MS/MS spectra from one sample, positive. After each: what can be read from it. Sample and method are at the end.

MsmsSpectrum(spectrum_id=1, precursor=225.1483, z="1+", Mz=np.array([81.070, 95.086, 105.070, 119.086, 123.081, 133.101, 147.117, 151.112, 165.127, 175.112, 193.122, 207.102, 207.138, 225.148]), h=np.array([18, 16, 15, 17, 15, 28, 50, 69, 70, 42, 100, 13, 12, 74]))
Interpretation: Ion formula C13H21O3+; adduct and structure open. Estimated probability 1.00. Retention 523 s.
Assigned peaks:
  m/z 225.148 C13H21O3+ (precursor)
  m/z 207.138 C13H19O2+
  m/z 193.122 C12H17O2+
  m/z 175.112 C12H15O+
  m/z 165.127 C11H17O+
  m/z 151.112 C10H15O+
  m/z 147.117 C11H15+
  m/z 119.086 C9H11+
  m/z 105.070 C8H9+
  m/z 95.086 C7H11+
  m/z 81.070 C6H9+

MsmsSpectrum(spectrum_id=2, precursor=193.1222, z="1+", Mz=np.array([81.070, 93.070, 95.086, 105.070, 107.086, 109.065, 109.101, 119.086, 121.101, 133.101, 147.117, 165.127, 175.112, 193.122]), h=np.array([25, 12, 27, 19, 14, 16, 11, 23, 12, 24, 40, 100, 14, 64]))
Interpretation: Ion formula C12H17O2+; adduct and structure open. Estimated probability 1.00. Possibly an in-source product of scan 1. Retention 524 s.
Assigned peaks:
  m/z 193.122 C12H17O2+ (precursor)
  m/z 175.112 C12H15O+
  m/z 165.127 C11H17O+
  m/z 147.117 C11H15+
  m/z 119.086 C9H11+
  m/z 109.101 C8H13+
  m/z 109.065 C7H9O+
  m/z 107.086 C8H11+
  m/z 105.070 C8H9+
  m/z 95.086 C7H11+
  m/z 93.070 C7H9+
  m/z 81.070 C6H9+

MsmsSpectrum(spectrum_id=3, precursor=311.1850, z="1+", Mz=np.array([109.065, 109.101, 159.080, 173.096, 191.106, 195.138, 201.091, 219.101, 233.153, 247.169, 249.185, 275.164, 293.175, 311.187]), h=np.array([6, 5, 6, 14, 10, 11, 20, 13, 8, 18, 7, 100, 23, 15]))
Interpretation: Ion C17H27O5+, likely [M+H]+ of C17H26O5; structure open. Estimated probability 0.86. Retention 525 s.
Assigned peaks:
  m/z 311.187 C17H27O5+ (precursor)
  m/z 293.175 C17H25O4+
  m/z 275.164 C17H23O3+
  m/z 249.185 C16H25O2+
  m/z 247.169 C16H23O2+
  m/z 233.153 C15H21O2+
  m/z 195.138 C12H19O2+
  m/z 191.106 C12H15O2+
  m/z 159.080 C11H11O+
  m/z 109.101 C8H13+
  m/z 109.065 C7H9O+

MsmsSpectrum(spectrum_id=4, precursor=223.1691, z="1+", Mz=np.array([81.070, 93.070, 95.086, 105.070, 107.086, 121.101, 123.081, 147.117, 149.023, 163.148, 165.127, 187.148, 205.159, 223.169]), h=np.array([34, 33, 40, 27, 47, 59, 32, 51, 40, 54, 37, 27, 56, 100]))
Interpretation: Ion formula C14H23O2+; adduct and structure open. Estimated probability 1.00. Retention 525 s.
Assigned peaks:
  m/z 223.169 C14H23O2+ (precursor)
  m/z 205.159 C14H21O+
  m/z 187.148 C14H19+
  m/z 165.127 C11H17O+
  m/z 163.148 C12H19+
  m/z 147.117 C11H15+
  m/z 107.086 C8H11+
  m/z 105.070 C8H9+
  m/z 95.086 C7H11+
  m/z 93.070 C7H9+
  m/z 81.070 C6H9+

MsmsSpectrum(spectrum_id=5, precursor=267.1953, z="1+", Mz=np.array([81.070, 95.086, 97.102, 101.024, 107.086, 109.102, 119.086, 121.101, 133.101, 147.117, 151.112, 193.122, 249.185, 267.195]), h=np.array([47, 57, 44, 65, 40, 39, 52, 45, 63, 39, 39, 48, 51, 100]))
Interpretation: Ion formula C16H27O3+; adduct and structure open. Estimated probability 1.00. Retention 526 s.
Assigned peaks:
  m/z 267.195 C16H27O3+ (precursor)
  m/z 249.185 C16H25O2+
  m/z 193.122 C12H17O2+
  m/z 151.112 C10H15O+
  m/z 147.117 C11H15+
  m/z 119.086 C9H11+
  m/z 109.102 C8H13+
  m/z 107.086 C8H11+
  m/z 101.024 C4H5O3+
  m/z 97.102 C7H13+
  m/z 95.086 C7H11+
  m/z 81.070 C6H9+

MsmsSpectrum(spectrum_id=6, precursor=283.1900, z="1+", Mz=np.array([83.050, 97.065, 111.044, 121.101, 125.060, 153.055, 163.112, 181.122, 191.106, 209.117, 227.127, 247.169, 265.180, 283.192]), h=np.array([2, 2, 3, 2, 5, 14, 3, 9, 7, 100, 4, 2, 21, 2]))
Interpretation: Ion formula C16H27O4+; adduct and structure open. Estimated probability 0.99. Retention 526 s.
Assigned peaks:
  m/z 283.192 C16H27O4+ (precursor)
  m/z 265.180 C16H25O3+
  m/z 209.117 C12H17O3+
  m/z 181.122 C11H17O2+
  m/z 153.055 C8H9O3+
  m/z 125.060 C7H9O2+

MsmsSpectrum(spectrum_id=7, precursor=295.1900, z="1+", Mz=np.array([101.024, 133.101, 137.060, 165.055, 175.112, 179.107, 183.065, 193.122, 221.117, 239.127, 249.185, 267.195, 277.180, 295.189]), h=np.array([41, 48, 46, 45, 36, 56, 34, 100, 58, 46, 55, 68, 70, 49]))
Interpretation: Ion formula C17H27O4+; adduct and structure open. Estimated probability 1.00. Retention 528 s.
Assigned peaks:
  m/z 295.189 C17H27O4+ (precursor)
  m/z 277.180 C17H25O3+
  m/z 267.195 C16H27O3+
  m/z 249.185 C16H25O2+
  m/z 239.127 C13H19O4+
  m/z 221.117 C13H17O3+
  m/z 193.122 C12H17O2+
  m/z 183.065 C9H11O4+
  m/z 179.107 C11H15O2+
  m/z 175.112 C12H15O+
  m/z 165.055 C9H9O3+
  m/z 137.060 C8H9O2+
  m/z 101.024 C4H5O3+

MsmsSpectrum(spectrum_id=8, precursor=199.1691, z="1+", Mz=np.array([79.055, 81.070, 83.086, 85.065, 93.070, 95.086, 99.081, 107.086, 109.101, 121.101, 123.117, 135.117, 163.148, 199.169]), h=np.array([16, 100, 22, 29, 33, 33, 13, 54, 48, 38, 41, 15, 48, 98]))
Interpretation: Ion formula C12H23O2+; adduct and structure open. Estimated probability 1.00. Retention 529 s.
Assigned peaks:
  m/z 199.169 C12H23O2+ (precursor)
  m/z 163.148 C12H19+
  m/z 135.117 C10H15+
  m/z 123.117 C9H15+
  m/z 109.101 C8H13+
  m/z 107.086 C8H11+
  m/z 99.081 C6H11O+
  m/z 95.086 C7H11+
  m/z 93.070 C7H9+
  m/z 85.065 C5H9O+
  m/z 83.086 C6H11+
  m/z 81.070 C6H9+
  m/z 79.055 C6H7+

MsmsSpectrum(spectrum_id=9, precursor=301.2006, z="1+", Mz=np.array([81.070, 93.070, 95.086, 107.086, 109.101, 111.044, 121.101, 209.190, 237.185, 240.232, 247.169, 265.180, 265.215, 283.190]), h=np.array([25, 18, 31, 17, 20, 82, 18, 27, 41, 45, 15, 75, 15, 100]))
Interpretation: Ion C16H29O5+, likely [M+H]+ of C16H28O5; structure open. Estimated probability 0.88. Retention 529 s.
Assigned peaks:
  m/z 283.190 C16H27O4+
  m/z 265.180 C16H25O3+
  m/z 247.169 C16H23O2+
  m/z 237.185 C15H25O2+
  m/z 209.190 C14H25O+
  m/z 111.044 C6H7O2+
  m/z 109.101 C8H13+
  m/z 107.086 C8H11+
  m/z 95.086 C7H11+
  m/z 93.070 C7H9+
  m/z 81.070 C6H9+
Chance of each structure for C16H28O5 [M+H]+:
  3-oxohexadecanedioic acid, O=C(O)CCCCCCCCCCCCC(=O)CC(=O)O, p=0.13
  O=C(O)CCCCCCCCCCCC(=O)CCC(=O)O (in silico), p=0.05
  other, p=0.82

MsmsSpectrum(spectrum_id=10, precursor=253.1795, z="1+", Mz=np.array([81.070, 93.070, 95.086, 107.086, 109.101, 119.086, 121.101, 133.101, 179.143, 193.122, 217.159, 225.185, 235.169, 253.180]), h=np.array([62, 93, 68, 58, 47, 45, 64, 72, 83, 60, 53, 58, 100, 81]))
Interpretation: Ion formula C15H25O3+; adduct and structure open. Estimated probability 1.00. Retention 530 s.
Assigned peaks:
  m/z 253.180 C15H25O3+ (precursor)
  m/z 235.169 C15H23O2+
  m/z 225.185 C14H25O2+
  m/z 217.159 C15H21O+
  m/z 193.122 C12H17O2+
  m/z 179.143 C12H19O+
  m/z 119.086 C9H11+
  m/z 109.101 C8H13+
  m/z 107.086 C8H11+
  m/z 95.086 C7H11+
  m/z 93.070 C7H9+
  m/z 81.070 C6H9+

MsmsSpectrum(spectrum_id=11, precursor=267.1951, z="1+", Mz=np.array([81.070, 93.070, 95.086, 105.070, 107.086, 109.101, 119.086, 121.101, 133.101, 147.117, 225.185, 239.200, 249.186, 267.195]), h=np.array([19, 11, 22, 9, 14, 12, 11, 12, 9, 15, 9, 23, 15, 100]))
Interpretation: Level 3: related to the [M+H]+ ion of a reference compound, CC1=C(CCC(C)CC(=O)O)C2(C)CCCC(C)(C)C2C(=O)C1, with -C4H6 (-54.0470 Da). Likely C16H26O3, observed as [M+H]+. The scaffold is a hypothesis. Co-elutes with scan 7, which gives this ion as a fragment: possibly formed in the source. Retention 532 s.
Assigned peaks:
  m/z 267.195 C16H27O3+ (precursor)
  m/z 249.186 C16H25O2+
  m/z 147.117 C11H15+
  m/z 119.086 C9H11+
  m/z 109.101 C8H13+
  m/z 107.086 C8H11+
  m/z 105.070 C8H9+
  m/z 95.086 C7H11+
  m/z 93.070 C7H9+
  m/z 81.070 C6H9+

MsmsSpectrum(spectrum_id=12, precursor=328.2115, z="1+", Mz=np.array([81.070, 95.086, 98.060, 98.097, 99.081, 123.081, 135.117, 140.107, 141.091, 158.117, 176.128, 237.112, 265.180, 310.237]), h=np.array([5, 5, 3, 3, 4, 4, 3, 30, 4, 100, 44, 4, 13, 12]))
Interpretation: Ion formula C17H30NO5+; adduct and structure open. Estimated probability 0.96. Retention 535 s.
Assigned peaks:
  m/z 265.180 C16H25O3+
  m/z 176.128 C8H18NO3+
  m/z 158.117 C8H16NO2+
  m/z 141.091 C8H13O2+
  m/z 140.107 C8H14NO+
  m/z 99.081 C6H11O+
  m/z 95.086 C7H11+
  m/z 81.070 C6H9+

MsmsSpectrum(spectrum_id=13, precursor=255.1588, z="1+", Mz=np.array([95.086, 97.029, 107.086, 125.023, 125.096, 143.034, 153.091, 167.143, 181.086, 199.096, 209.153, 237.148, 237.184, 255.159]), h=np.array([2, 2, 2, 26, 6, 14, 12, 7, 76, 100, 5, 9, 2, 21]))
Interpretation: Ion C14H23O4+, likely [M+H]+ of C14H22O4; structure open. Estimated probability 0.97. Retention 536 s.
Assigned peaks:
  m/z 255.159 C14H23O4+ (precursor)
  m/z 237.148 C14H21O3+
  m/z 209.153 C13H21O2+
  m/z 199.096 C10H15O4+
  m/z 181.086 C10H13O3+
  m/z 167.143 C11H19O+
  m/z 153.091 C9H13O2+
  m/z 143.034 C6H7O4+
  m/z 125.096 C8H13O+
  m/z 125.023 C6H5O3+
Chance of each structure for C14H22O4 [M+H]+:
  dibutyl hex-3-ynedioate, CCCCOC(=O)CC#CCC(=O)OCCCC, p=0.06
  dibutyl 2,3-dimethylidenebutanedioate, C=C(C(=C)C(=O)OCCCC)C(=O)OCCCC, p=0.05
  other, p=0.89

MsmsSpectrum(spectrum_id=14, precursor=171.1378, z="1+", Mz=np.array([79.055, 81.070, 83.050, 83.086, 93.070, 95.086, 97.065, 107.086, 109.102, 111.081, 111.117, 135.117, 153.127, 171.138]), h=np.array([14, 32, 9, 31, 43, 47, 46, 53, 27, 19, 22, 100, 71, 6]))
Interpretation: Ion C10H19O2+, likely [M+H]+ of C10H18O2; structure open. Estimated probability 0.97. Retention 537 s.
Assigned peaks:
  m/z 171.138 C10H19O2+ (precursor)
  m/z 153.127 C10H17O+
  m/z 135.117 C10H15+
  m/z 111.117 C8H15+
  m/z 111.081 C7H11O+
  m/z 109.102 C8H13+
  m/z 107.086 C8H11+
  m/z 97.065 C6H9O+
  m/z 95.086 C7H11+
  m/z 93.070 C7H9+
  m/z 83.086 C6H11+
  m/z 83.050 C5H7O+
  m/z 81.070 C6H9+
  m/z 79.055 C6H7+
Chance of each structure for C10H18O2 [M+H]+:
  3-propan-2-ylheptane-2,6-dione, CC(=O)CCC(C(C)=O)C(C)C, p=0.11
  delta-Decalactone, CCCCCC1CCCC(=O)O1, p=0.08
  decane-2,9-dione, CC(=O)CCCCCCC(C)=O, p=0.04
  other, p=0.77

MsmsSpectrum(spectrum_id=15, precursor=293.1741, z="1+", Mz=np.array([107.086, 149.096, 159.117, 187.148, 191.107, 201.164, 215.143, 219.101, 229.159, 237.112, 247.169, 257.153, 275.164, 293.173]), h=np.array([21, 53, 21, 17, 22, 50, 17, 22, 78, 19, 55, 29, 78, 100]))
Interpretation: Level 3: related to the [M+H]+ ion of parthenolide, C=C1C(=O)OC2C1CCC(C)=CCCC1(C)OC21, with +C2H4O (+44.0262 Da). Ion C17H25O4+, neutral C17H24O4. The formula is firmer than the structure. Retention 538 s.
Assigned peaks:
  m/z 293.173 C17H25O4+ (precursor)
  m/z 275.164 C17H23O3+
  m/z 257.153 C17H21O2+
  m/z 247.169 C16H23O2+
  m/z 229.159 C16H21O+
  m/z 219.101 C13H15O3+
  m/z 215.143 C15H19O+
  m/z 191.107 C12H15O2+
  m/z 187.148 C14H19+
  m/z 159.117 C12H15+
  m/z 149.096 C10H13O+
  m/z 107.086 C8H11+

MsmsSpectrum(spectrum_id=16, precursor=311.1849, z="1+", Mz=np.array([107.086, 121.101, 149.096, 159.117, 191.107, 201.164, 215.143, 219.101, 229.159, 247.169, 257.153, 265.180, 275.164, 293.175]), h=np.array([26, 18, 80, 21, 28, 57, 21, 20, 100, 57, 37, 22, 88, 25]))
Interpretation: Ion formula C17H27O5+; adduct and structure open. Estimated probability 1.00. Retention 539 s.
Assigned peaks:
  m/z 293.175 C17H25O4+
  m/z 275.164 C17H23O3+
  m/z 265.180 C16H25O3+
  m/z 257.153 C17H21O2+
  m/z 247.169 C16H23O2+
  m/z 229.159 C16H21O+
  m/z 215.143 C15H19O+
  m/z 201.164 C15H21+
  m/z 191.107 C12H15O2+
  m/z 159.117 C12H15+
  m/z 149.096 C10H13O+
  m/z 107.086 C8H11+

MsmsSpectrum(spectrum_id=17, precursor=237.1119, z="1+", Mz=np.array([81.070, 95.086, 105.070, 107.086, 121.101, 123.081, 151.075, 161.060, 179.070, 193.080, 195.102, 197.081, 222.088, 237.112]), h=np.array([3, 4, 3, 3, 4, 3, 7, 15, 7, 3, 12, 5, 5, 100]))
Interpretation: Ion formula C13H17O4+; adduct and structure open. Possibly formed in the source. Estimated probability 0.99. May be an in-source fragment of scan 15. Retention 540 s.
Assigned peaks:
  m/z 237.112 C13H17O4+ (precursor)
  m/z 222.088 C12H14O4+•
  m/z 197.081 C10H13O4+
  m/z 195.102 C11H15O3+
  m/z 179.070 C10H11O3+
  m/z 161.060 C10H9O2+
  m/z 151.075 C9H11O2+
  m/z 107.086 C8H11+
  m/z 105.070 C8H9+
  m/z 95.086 C7H11+
  m/z 81.070 C6H9+

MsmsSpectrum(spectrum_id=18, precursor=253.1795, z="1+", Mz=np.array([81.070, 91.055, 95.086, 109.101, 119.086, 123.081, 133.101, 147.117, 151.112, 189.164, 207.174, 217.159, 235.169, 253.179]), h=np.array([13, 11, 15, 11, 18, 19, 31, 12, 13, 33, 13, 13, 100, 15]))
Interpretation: Ion formula C15H25O3+; adduct and structure open. Estimated probability 1.00. Retention 540 s.
Assigned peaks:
  m/z 253.179 C15H25O3+ (precursor)
  m/z 235.169 C15H23O2+
  m/z 217.159 C15H21O+
  m/z 207.174 C14H23O+
  m/z 189.164 C14H21+
  m/z 151.112 C10H15O+
  m/z 147.117 C11H15+
  m/z 119.086 C9H11+
  m/z 109.101 C8H13+
  m/z 95.086 C7H11+
  m/z 91.055 C7H7+
  m/z 81.070 C6H9+

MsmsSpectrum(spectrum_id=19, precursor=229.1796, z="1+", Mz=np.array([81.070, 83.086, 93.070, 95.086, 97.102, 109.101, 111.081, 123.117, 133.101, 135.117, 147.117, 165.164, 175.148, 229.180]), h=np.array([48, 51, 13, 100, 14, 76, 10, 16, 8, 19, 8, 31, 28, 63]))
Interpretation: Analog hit: Brassylic acid | O=C(O)CCCCCCCCCCCC(=O)O | [M+H-H2O]+ | delta +2.0157 | +H2. That gives C13H25O3+. Reads as two more hydrogens (a reduced form). Treat the relationship as a lead only. Retention 543 s.
Assigned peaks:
  m/z 229.180 C13H25O3+ (precursor)
  m/z 175.148 C13H19+
  m/z 165.164 C12H21+
  m/z 147.117 C11H15+
  m/z 135.117 C10H15+
  m/z 123.117 C9H15+
  m/z 111.081 C7H11O+
  m/z 109.101 C8H13+
  m/z 97.102 C7H13+
  m/z 95.086 C7H11+
  m/z 93.070 C7H9+
  m/z 83.086 C6H11+
  m/z 81.070 C6H9+

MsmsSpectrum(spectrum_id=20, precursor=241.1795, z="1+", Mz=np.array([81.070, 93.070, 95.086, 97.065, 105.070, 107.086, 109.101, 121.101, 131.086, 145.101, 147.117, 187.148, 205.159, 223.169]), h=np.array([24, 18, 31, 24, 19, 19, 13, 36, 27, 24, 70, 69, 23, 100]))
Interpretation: Ion formula C14H25O3+; adduct and structure open. Estimated probability 0.99. Retention 544 s.
Assigned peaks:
  m/z 223.169 C14H23O2+
  m/z 205.159 C14H21O+
  m/z 187.148 C14H19+
  m/z 147.117 C11H15+
  m/z 145.101 C11H13+
  m/z 131.086 C10H11+
  m/z 109.101 C8H13+
  m/z 107.086 C8H11+
  m/z 105.070 C8H9+
  m/z 97.065 C6H9O+
  m/z 95.086 C7H11+
  m/z 93.070 C7H9+
  m/z 81.070 C6H9+

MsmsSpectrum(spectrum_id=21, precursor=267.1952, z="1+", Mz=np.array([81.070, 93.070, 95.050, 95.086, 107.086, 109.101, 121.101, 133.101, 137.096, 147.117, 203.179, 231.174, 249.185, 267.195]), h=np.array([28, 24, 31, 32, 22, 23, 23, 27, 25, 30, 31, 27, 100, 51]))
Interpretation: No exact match. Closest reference: FA 18:2;O3 ([M+H-2H2O]+ 293.2111), shifted by -26.0157 (-C2H2). That gives C16H27O3+. The formula is firmer than the structure. Retention 545 s.
Assigned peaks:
  m/z 267.195 C16H27O3+ (precursor)
  m/z 249.185 C16H25O2+
  m/z 231.174 C16H23O+
  m/z 203.179 C15H23+
  m/z 147.117 C11H15+
  m/z 137.096 C9H13O+
  m/z 109.101 C8H13+
  m/z 107.086 C8H11+
  m/z 95.086 C7H11+
  m/z 95.050 C6H7O+
  m/z 93.070 C7H9+
  m/z 81.070 C6H9+

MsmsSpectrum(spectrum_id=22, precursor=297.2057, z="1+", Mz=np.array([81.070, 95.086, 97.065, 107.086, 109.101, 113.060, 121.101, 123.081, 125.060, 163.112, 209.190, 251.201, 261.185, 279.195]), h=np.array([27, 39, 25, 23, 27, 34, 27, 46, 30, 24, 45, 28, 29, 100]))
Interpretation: Ion formula C17H29O4+; adduct and structure open. Estimated probability 0.95. Retention 547 s.
Assigned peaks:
  m/z 279.195 C17H27O3+
  m/z 261.185 C17H25O2+
  m/z 251.201 C16H27O2+
  m/z 209.190 C14H25O+
  m/z 163.112 C11H15O+
  m/z 125.060 C7H9O2+
  m/z 113.060 C6H9O2+
  m/z 109.101 C8H13+
  m/z 107.086 C8H11+
  m/z 97.065 C6H9O+
  m/z 95.086 C7H11+
  m/z 81.070 C6H9+

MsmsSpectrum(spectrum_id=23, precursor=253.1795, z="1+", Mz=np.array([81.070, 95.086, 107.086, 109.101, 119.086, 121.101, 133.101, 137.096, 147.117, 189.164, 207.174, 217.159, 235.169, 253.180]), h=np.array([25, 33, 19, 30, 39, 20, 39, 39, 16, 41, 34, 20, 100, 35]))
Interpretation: Ion formula C15H25O3+; adduct and structure open. Estimated probability 1.00. Retention 550 s.
Assigned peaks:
  m/z 253.180 C15H25O3+ (precursor)
  m/z 235.169 C15H23O2+
  m/z 217.159 C15H21O+
  m/z 207.174 C14H23O+
  m/z 189.164 C14H21+
  m/z 147.117 C11H15+
  m/z 137.096 C9H13O+
  m/z 119.086 C9H11+
  m/z 109.101 C8H13+
  m/z 107.086 C8H11+
  m/z 95.086 C7H11+
  m/z 81.070 C6H9+

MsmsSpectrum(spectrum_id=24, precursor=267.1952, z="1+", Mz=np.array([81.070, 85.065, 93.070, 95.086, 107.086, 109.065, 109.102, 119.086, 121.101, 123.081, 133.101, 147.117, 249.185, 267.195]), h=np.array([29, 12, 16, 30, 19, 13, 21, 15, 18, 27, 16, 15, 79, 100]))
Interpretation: Ion C16H27O3+, likely [M+H]+ of C16H26O3; structure open. Estimated probability 0.81. Retention 551 s.
Assigned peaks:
  m/z 267.195 C16H27O3+ (precursor)
  m/z 249.185 C16H25O2+
  m/z 147.117 C11H15+
  m/z 119.086 C9H11+
  m/z 109.102 C8H13+
  m/z 109.065 C7H9O+
  m/z 107.086 C8H11+
  m/z 95.086 C7H11+
  m/z 93.070 C7H9+
  m/z 85.065 C5H9O+
  m/z 81.070 C6H9+
Chance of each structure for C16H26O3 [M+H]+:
  9-(5-propylfuran-2-yl)nonanoic acid, CCCc1ccc(CCCCCCCCC(=O)O)o1, p=0.24
  5-Butyl-2-furanoctanoic acid, CCCCc1ccc(CCCCCCCC(=O)O)o1, p=0.13
  other, p=0.63

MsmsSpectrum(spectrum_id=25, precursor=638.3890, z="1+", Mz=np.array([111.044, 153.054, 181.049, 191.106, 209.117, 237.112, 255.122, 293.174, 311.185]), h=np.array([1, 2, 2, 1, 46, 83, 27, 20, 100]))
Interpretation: Unassigned. Retention 553 s.

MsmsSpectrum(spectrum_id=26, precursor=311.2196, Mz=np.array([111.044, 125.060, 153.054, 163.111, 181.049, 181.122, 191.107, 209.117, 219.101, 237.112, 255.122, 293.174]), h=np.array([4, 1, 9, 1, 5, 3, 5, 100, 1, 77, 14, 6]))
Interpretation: Unknown. Retention 554 s.

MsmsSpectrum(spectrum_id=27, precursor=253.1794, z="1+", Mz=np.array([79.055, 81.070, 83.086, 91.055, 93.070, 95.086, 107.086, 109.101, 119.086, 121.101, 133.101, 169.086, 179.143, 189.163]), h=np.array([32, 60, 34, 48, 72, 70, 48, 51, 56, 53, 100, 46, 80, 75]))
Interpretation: Ion formula C15H25O3+; adduct and structure open. Estimated probability 1.00. Retention 558 s.
Assigned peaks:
  m/z 189.163 C14H21+
  m/z 179.143 C12H19O+
  m/z 169.086 C9H13O3+
  m/z 119.086 C9H11+
  m/z 109.101 C8H13+
  m/z 107.086 C8H11+
  m/z 95.086 C7H11+
  m/z 93.070 C7H9+
  m/z 91.055 C7H7+
  m/z 83.086 C6H11+
  m/z 81.070 C6H9+
  m/z 79.055 C6H7+

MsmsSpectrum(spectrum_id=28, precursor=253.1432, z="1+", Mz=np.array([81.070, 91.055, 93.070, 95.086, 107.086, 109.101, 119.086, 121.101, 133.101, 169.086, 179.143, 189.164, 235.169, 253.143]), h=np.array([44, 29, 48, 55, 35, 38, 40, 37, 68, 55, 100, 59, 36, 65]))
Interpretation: Ion C14H21O4+, likely [M+H]+ of C14H20O4; structure open. Estimated probability 0.90. Retention 559 s.
Assigned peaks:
  m/z 253.143 C14H21O4+ (precursor)
  m/z 179.143 C12H19O+
  m/z 169.086 C9H13O3+
  m/z 119.086 C9H11+
  m/z 109.101 C8H13+
  m/z 107.086 C8H11+
  m/z 95.086 C7H11+
  m/z 93.070 C7H9+
  m/z 91.055 C7H7+
  m/z 81.070 C6H9+

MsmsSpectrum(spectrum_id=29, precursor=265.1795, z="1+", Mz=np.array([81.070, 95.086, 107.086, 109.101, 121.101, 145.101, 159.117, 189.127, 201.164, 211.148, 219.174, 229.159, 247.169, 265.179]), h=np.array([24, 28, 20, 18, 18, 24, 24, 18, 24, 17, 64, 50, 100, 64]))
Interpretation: Ion C16H25O3+, likely [M+H]+ of C16H24O3; structure open. Estimated probability 0.89. Retention 560 s.
Assigned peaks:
  m/z 265.179 C16H25O3+ (precursor)
  m/z 247.169 C16H23O2+
  m/z 229.159 C16H21O+
  m/z 219.174 C15H23O+
  m/z 211.148 C16H19+
  m/z 201.164 C15H21+
  m/z 189.127 C13H17O+
  m/z 159.117 C12H15+
  m/z 145.101 C11H13+
  m/z 109.101 C8H13+
  m/z 107.086 C8H11+
  m/z 95.086 C7H11+
  m/z 81.070 C6H9+

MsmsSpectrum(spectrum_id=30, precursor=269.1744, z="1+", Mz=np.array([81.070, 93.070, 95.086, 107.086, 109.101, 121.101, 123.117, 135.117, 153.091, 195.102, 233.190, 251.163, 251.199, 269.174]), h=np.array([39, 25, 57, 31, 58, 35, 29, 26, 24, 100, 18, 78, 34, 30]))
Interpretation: Ion formula C15H25O4+; adduct and structure open. Estimated probability 0.99. Retention 561 s.
Assigned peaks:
  m/z 269.174 C15H25O4+ (precursor)
  m/z 195.102 C11H15O3+
  m/z 153.091 C9H13O2+
  m/z 135.117 C10H15+
  m/z 123.117 C9H15+
  m/z 109.101 C8H13+
  m/z 107.086 C8H11+
  m/z 95.086 C7H11+
  m/z 93.070 C7H9+
  m/z 81.070 C6H9+

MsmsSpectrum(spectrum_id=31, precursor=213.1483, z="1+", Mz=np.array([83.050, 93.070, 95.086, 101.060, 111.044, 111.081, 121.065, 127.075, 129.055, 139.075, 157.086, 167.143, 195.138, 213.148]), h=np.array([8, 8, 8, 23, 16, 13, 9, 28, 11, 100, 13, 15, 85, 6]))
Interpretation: Ion C12H21O3+, likely [M+H]+ of C12H20O3; structure open. Estimated probability 0.91. Retention 561 s.
Assigned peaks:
  m/z 213.148 C12H21O3+ (precursor)
  m/z 195.138 C12H19O2+
  m/z 167.143 C11H19O+
  m/z 157.086 C8H13O3+
  m/z 139.075 C8H11O2+
  m/z 129.055 C6H9O3+
  m/z 127.075 C7H11O2+
  m/z 111.081 C7H11O+
  m/z 111.044 C6H7O2+
  m/z 101.060 C5H9O2+
  m/z 95.086 C7H11+
  m/z 93.070 C7H9+
  m/z 83.050 C5H7O+

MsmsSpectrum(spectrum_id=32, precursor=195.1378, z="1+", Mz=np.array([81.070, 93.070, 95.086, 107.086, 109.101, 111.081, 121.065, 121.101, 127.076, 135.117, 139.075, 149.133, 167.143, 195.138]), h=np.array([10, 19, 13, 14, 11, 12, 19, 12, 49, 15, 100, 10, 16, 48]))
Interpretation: Ion formula C12H19O2+; adduct and structure open. Estimated probability 1.00. Co-elutes with scan 31, which gives this ion as a fragment: possibly formed in the source. Retention 562 s.
Assigned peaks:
  m/z 195.138 C12H19O2+ (precursor)
  m/z 167.143 C11H19O+
  m/z 149.133 C11H17+
  m/z 139.075 C8H11O2+
  m/z 135.117 C10H15+
  m/z 127.076 C7H11O2+
  m/z 121.065 C8H9O+
  m/z 111.081 C7H11O+
  m/z 109.101 C8H13+
  m/z 107.086 C8H11+
  m/z 95.086 C7H11+
  m/z 93.070 C7H9+
  m/z 81.070 C6H9+

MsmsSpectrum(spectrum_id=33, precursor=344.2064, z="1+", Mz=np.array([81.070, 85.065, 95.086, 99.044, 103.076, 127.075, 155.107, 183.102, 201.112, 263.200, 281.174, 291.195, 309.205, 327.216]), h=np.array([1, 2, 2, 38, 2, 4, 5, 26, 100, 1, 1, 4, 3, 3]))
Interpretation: Ion formula C17H30NO6+; adduct and structure open. Estimated probability 0.95. Retention 562 s.
Assigned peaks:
  m/z 201.112 C10H17O4+
  m/z 183.102 C10H15O3+
  m/z 155.107 C9H15O2+
  m/z 99.044 C5H7O2+

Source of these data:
Source given for the study: environmental samples
Instrument: Q Exactive
Sample metadata: setting: coastal seawater pier; dose: 10 ng; material: seawater extracted on PPL resin; storage ph: 7; time: 20 h; treatment: xenobiotic mix spike
Project: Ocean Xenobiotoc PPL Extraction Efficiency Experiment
